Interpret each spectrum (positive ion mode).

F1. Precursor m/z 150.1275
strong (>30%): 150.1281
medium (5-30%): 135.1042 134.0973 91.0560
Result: Ion formula C10H16N+; adduct and structure open. Eluted at 11.4 min.
Peak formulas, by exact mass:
150.1281: precursor
135.1042: C9H13N+•
134.0973: C9H12N+ (loss of CH4)

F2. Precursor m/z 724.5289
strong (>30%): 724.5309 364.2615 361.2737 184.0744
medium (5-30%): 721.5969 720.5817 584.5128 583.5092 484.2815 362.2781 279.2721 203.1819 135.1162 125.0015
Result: Ion formula C41H75NO7P+; adduct and structure open. Likely class: Glycerophospholipids. Eluted at 11.7 min.
Peak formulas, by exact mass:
724.5309: precursor
583.5092: C39H67O3+ (loss of C2H8NO4P)
484.2815: C25H43NO6P+
364.2615: C18H39NO4P+
361.2737: C23H37O3+
184.0744: C5H15NO4P+
135.1162: C10H15+

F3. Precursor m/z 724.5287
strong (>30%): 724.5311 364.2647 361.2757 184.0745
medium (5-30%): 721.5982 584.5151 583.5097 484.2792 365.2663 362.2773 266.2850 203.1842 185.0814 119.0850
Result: Ion formula C41H75NO7P+; adduct and structure open. Eluted at 11.7 min.
Peak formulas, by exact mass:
724.5311: precursor
583.5097: C39H67O3+ (loss of C2H8NO4P)
364.2647: C25H34NO+
361.2757: C23H37O3+
266.2850: C18H36N+
185.0814: C9H13O4+
184.0745: C5H15NO4P+
119.0850: C9H11+

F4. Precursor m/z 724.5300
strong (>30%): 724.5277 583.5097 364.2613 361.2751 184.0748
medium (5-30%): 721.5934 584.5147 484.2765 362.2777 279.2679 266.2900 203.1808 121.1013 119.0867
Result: Ion formula C41H75NO7P+; adduct and structure open. Likely class: Glycerophospholipids. Eluted at 11.7 min.
Peak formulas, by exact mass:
724.5277: precursor
583.5097: C39H67O3+ (loss of C2H8NO4P)
364.2613: C18H39NO4P+
361.2751: C23H37O3+
279.2679: C19H35O+
203.1808: C15H23+
184.0748: C5H15NO4P+
121.1013: C9H13+
119.0867: C9H11+

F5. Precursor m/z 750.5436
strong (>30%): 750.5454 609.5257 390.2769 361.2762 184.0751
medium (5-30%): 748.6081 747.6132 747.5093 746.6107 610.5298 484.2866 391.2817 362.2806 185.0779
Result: Ion formula C43H77NO7P+; adduct and structure open. Likely class: Glycerophospholipids. Eluted at 11.9 min.
Peak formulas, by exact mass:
750.5454: precursor
610.5298: C37H73NO3P+ (loss of C6H4O4)
609.5257: C41H69O3+ (loss of C2H8NO4P)
390.2769: C20H41NO4P+
361.2762: C23H37O3+
184.0751: C12H10NO+

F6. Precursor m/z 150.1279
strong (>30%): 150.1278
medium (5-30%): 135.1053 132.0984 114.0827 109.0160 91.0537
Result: Ion formula C10H16N+; adduct and structure open. Eluted at 12.0 min.
Peak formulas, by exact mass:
150.1278: precursor
135.1053: C9H13N+•
91.0537: C7H7+ (loss of C3H9N)

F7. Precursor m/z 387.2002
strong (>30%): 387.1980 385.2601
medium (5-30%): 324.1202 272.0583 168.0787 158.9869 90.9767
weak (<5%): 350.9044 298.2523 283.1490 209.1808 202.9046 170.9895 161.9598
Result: Unassigned. Eluted at 12.1 min.

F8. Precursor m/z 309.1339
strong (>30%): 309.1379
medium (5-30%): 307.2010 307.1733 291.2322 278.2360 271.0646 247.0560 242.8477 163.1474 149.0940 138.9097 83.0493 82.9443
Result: Not annotated. Eluted at 12.3 min.

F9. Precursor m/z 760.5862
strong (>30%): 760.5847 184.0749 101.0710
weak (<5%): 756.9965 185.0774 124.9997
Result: Level 3: PC 34:1 | C42H82NO8P | [M+H]+. Eluted at 13.0 min.

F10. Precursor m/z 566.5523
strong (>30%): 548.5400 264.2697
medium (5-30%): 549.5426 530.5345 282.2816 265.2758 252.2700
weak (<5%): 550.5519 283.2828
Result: Level 3: Cer 18:1;O2/18:0 | C36H71NO3 | [M+H]+. Eluted at 13.1 min.
Peak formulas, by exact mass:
548.5400: C36H70NO2+ (loss of H2O)
264.2697: C18H34N+
252.2700: C17H34N+

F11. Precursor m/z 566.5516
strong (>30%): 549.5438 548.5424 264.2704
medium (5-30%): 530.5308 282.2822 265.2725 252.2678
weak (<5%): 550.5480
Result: ceramide; Cer 18:1;O2/18:0; C36H71NO3; [M+H]+. Eluted at 13.1 min.
Peak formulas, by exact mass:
548.5424: C36H70NO2+ (loss of H2O)
530.5308: C36H68NO+ (loss of 2 H2O)
264.2704: C18H34N+
252.2678: C17H34N+

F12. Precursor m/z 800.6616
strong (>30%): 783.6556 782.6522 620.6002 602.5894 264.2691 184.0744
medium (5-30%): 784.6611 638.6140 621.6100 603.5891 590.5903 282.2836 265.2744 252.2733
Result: C46H89NO9, [M+H]+: HexCer 40:1;O3 or an isomer (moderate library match). Belongs to hexosylceramide. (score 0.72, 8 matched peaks). Eluted at 13.2 min.
Peak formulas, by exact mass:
620.6002: C40H78NO3+ (loss of C6H12O6)
590.5903: C39H76NO2+
264.2691: C18H34N+
184.0744: C9H12O4+•

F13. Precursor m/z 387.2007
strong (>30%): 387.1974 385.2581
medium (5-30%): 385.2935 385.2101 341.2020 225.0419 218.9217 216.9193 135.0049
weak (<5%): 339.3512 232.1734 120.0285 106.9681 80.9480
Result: No confident match or formula. Eluted at 13.5 min.

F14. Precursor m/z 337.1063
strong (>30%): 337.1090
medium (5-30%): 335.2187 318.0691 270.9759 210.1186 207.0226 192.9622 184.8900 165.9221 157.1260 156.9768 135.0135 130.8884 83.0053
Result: No confident match or formula. Eluted at 13.7 min.

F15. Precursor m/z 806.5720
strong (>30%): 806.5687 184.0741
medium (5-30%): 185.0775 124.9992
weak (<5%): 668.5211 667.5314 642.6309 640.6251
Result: Lipid: PC 38:6 (C46H80NO8P, [M+H]+). Eluted at 13.9 min.
Peak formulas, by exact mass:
806.5687: precursor
184.0741: C5H15NO4P+
124.9992: C2H6O4P+

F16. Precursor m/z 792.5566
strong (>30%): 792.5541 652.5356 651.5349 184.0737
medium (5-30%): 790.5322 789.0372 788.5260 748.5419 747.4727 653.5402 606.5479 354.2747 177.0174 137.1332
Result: Ion formula C45H79NO8P+; adduct and structure open. Eluted at 14.0 min.
Peak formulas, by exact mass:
792.5541: precursor
651.5349: C43H71O4+ (loss of C2H8NO4P)
606.5479: C38H72NO4+ (loss of C7H7O4P)
184.0737: C5H15NO4P+
177.0174: C2H10O7P+
137.1332: C10H17+

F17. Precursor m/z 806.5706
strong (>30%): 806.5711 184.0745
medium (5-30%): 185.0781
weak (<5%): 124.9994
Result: phosphatidylcholine; PC 38:6; C46H80NO8P; [M+H]+. Only the total of carbons and double bonds is known. Eluted at 14.4 min.
Peak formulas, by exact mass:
806.5711: precursor
184.0745: C5H15NO4P+
124.9994: C2H6O4P+

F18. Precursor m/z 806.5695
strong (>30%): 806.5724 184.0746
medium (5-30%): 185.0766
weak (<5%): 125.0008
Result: [M+H]+ of PC 38:6, C46H80NO8P (rule-based lipid annotation). Eluted at 14.4 min.
Peak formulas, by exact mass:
806.5724: precursor
184.0746: C5H15NO4P+

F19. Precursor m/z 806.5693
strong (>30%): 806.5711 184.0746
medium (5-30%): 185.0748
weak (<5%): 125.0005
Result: C46H81NO8P+; most likely C46H80NO8P as [M+H]+. No structure assigned. Likely class: Glycerophospholipids. Eluted at 14.6 min.
Peak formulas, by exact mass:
806.5711: precursor
184.0746: C5H15NO4P+
125.0005: C2H6O4P+

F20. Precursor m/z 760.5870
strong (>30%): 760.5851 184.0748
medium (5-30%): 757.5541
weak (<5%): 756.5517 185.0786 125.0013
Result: PC 34:1, C42H82NO8P, [M+H]+; phosphatidylcholine by its class-specific fragments. Eluted at 14.6 min.
Peak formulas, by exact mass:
760.5851: precursor
184.0748: C5H15NO4P+

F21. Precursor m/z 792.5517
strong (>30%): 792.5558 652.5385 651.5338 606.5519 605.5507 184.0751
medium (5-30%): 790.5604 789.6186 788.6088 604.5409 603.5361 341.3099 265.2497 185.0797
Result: Ion formula C45H79NO8P+; adduct and structure open. Likely class: Glycerophospholipids. Eluted at 14.7 min.
Peak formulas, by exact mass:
792.5558: precursor
605.5507: C39H73O4+ (loss of C6H6NO4P)
603.5361: C39H71O4+ (loss of C6H8NO4P)
184.0751: C12H10NO+

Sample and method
Species: Mus musculus
Mass spectrometer: Bruker impact HD (Q-TOF)
Preparation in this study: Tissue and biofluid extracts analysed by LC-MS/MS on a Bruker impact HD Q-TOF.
Time: embryonic day 17.5
Treatment: poly(I:C) (maternal immune stimulation)
Material: maternal brain
Project: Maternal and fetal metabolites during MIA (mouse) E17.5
